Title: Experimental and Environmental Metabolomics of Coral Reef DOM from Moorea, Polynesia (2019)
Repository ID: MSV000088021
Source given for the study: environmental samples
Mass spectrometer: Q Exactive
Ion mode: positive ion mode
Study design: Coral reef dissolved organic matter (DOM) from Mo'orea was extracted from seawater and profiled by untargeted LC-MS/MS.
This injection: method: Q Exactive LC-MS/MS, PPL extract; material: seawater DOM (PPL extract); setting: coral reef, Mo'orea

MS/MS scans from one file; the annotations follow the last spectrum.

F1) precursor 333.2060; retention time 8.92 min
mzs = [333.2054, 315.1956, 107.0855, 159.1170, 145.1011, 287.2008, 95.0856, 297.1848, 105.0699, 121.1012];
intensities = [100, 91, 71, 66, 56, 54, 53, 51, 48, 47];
annotation = ["precursor", "C20H27O3+ loss of H2O", "C8H11+", "C12H15+ loss of C8H14O4", "C11H13+ loss of C9H16O4", "C19H27O2+ loss of CH2O2", "C7H11+", "C20H25O2+ loss of 2 H2O", "C8H9+", "C9H13+"]
F2) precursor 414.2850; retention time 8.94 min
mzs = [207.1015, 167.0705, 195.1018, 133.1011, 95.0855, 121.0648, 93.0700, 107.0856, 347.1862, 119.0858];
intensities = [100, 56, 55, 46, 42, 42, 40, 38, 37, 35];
annotation = ["C12H15O3+", "C9H11O3+", "C11H15O3+", "C10H13+", "C7H11+", "C8H9O+", "C7H9+", "C8H11+", "", "C9H11+"]
F3) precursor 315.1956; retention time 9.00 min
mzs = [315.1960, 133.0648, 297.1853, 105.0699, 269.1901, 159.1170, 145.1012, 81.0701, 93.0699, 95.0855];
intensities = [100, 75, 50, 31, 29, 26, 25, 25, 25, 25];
annotation = ["precursor", "C9H9O+ loss of C11H18O2", "C20H25O2+ loss of H2O", "C8H9+", "C19H25O+ loss of CH2O2", "C12H15+ loss of C8H12O3", "C11H13+ loss of C9H14O3", "C6H9+", "C7H9+", "C7H11+"]
F4) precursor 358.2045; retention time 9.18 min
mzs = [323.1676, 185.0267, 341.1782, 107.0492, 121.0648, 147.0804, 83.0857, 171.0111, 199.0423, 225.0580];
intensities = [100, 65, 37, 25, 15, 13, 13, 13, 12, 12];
annotation = ["C18H27O3S+ loss of H2O + NH3", "C8H9O3S+ loss of C10H23NO", "C18H29O4S+ loss of NH3", "C7H7O+", "C8H9O+", "C10H11O+", "C6H11+", "C7H7O3S+ loss of C11H25NO", "C9H11O3S+ loss of C9H21NO", ""]
F5) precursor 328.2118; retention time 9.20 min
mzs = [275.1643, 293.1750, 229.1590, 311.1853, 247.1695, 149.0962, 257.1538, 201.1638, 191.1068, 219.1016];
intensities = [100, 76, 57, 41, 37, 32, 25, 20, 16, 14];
annotation = ["C17H23O3+ loss of 2 H2O + NH3", "C17H25O4+ loss of H2O + NH3", "C16H21O+ loss of CH9NO4", "C17H27O5+ loss of NH3", "C16H23O2+ loss of CH7NO3", "C10H13O+ loss of C7H17NO4", "C17H21O2+ loss of H9NO3", "", "", ""]
F6) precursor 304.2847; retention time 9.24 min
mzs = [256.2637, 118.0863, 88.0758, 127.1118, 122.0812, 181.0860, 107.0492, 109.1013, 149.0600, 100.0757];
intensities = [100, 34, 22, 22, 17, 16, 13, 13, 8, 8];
annotation = ["C16H34NO+ loss of CH4O2", "C5H12NO2+ loss of C12H26O", "C4H10NO+", "C8H15O+ loss of C9H23NO2", "C4H12NO3+ loss of C13H26", "", "", "C8H13+ loss of C9H25NO3", "", "C5H10NO+"]
F7) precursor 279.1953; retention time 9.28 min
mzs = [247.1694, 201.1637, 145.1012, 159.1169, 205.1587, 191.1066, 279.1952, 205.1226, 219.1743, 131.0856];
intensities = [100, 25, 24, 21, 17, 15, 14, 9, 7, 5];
annotation = ["C16H23O2+ loss of CH4O", "C15H21+ loss of C2H6O3", "C11H13+ loss of C6H14O3", "C12H15+ loss of C5H12O3", "C14H21O+ loss of C3H6O2", "C12H15O2+ loss of C5H12O", "precursor", "C13H17O2+ loss of C4H10O", "C15H23O+ loss of C2H4O2", "C10H11+ loss of C7H16O3"]
F8) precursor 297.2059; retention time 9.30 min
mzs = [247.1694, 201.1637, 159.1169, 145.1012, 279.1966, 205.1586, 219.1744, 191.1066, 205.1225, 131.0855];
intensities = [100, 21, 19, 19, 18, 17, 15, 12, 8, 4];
annotation = ["C16H23O2+ loss of CH6O2", "C15H21+ loss of C2H8O4", "C12H15+ loss of C5H14O4", "C11H13+ loss of C6H16O4", "C17H27O3+ loss of H2O", "C14H21O+ loss of C3H8O3", "C15H23O+ loss of C2H6O3", "", "", ""]
F9) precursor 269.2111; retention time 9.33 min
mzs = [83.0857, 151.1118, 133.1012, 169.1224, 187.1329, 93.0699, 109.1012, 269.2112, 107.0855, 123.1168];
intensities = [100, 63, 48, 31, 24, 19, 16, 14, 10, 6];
annotation = ["C6H11+ loss of C10H18O3", "C10H15O+ loss of C6H14O2", "C10H13+ loss of C6H16O3", "C10H17O2+ loss of C6H12O", "C10H19O3+ loss of C6H10", "C7H9+ loss of C9H20O3", "C8H13+ loss of C8H16O3", "precursor", "C8H11+ loss of C8H18O3", "C9H15+ loss of C7H14O3"]
F10) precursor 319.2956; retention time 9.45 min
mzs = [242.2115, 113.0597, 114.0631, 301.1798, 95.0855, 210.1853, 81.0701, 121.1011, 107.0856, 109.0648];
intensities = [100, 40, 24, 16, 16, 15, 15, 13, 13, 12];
annotation = ["C14H28NO2+ loss of C3H11NO", "C6H9O2+", "", "", "C7H11+", "", "C6H9+", "C9H13+ loss of C8H26N2O3", "C8H11+", "C7H9O+"]
F11) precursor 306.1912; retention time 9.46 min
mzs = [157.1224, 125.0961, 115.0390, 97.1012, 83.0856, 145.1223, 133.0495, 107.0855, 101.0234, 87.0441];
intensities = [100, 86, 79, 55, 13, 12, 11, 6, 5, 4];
annotation = ["C9H17O2+ loss of C5H11NO4", "C8H13O+ loss of C6H15NO5", "C5H7O3+ loss of C9H21NO3", "C7H13+", "C6H11+", "C8H17O2+ loss of C6H11NO4", "C5H9O4+ loss of C9H19NO2", "C8H11+ loss of C6H17NO6", "C4H5O3+", "C4H7O2+"]
F12) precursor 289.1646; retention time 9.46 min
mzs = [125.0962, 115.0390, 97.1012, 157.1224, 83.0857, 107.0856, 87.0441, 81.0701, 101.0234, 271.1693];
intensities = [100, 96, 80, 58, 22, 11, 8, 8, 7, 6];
annotation = ["C8H13O+ loss of C6H12O5", "C5H7O3+ loss of C9H18O3", "C7H13+ loss of C7H12O6", "C9H17O2+ loss of C5H8O4", "C6H11+", "C8H11+ loss of C6H14O6", "C4H7O2+", "C6H9+", "C4H5O3+ loss of C10H20O3", ""]

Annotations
F1 (333.2060): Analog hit: 12,15-dihydroxy-7-methyl-8-oxabicyclo[11.3.0]hexadeca-2,10-dien-9-one | CC1CCCC=CC2CC(O)CC2C(O)C=CC(=O)O1 | [M+H-H2O]+ | delta +70.0419 | +C4H6O. That gives C20H29O4+. Treat the relationship as a lead only.
F2 (414.2850): Likely formula C22H36O6 ([M+NH4]+, ion C22H40NO6+).
F3 (315.1956): The ion is C20H27O3+. Estimated probability 1.00.
F4 (358.2045): The ion is C18H32NO4S+. Estimated probability 0.99.
F5 (328.2118): Level 3: related to the [M+NH4]+ ion of Isolactarorufin, CC1(C)CC2C(C1)C(C)(O)C13CC1(COC3=O)C2O, with +C2H4O (+44.0262 Da). Ion C17H30NO5+, neutral C17H26O5. Treat the relationship as a lead only.
F6 (304.2847): Tentative composition C17H38NO3+.
F7 (279.1953): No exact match. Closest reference: Methyl jasmonate, CCC=CCC1C(=O)CCC1CC(=O)OC ([M+H]+ 225.1485), shifted by +54.0470 (+C4H6). That gives C17H26O3 ([M+H]+). The scaffold is a hypothesis. May be an in-source fragment of F8.
F8 (297.2059): The ion is C17H29O4+.
F9 (269.2111): The ion is C16H29O3+. Estimated probability 0.99.
F10 (319.2956): The ion is C17H39N2O3+. This ion alone may not settle the call. Estimated probability 0.93.
F11 (306.1912): The ion is C14H28NO6+. Likely class: Fatty Acyls.
F12 (289.1646): Likely formula C14H24O6 ([M+H]+, ion C14H25O6+).
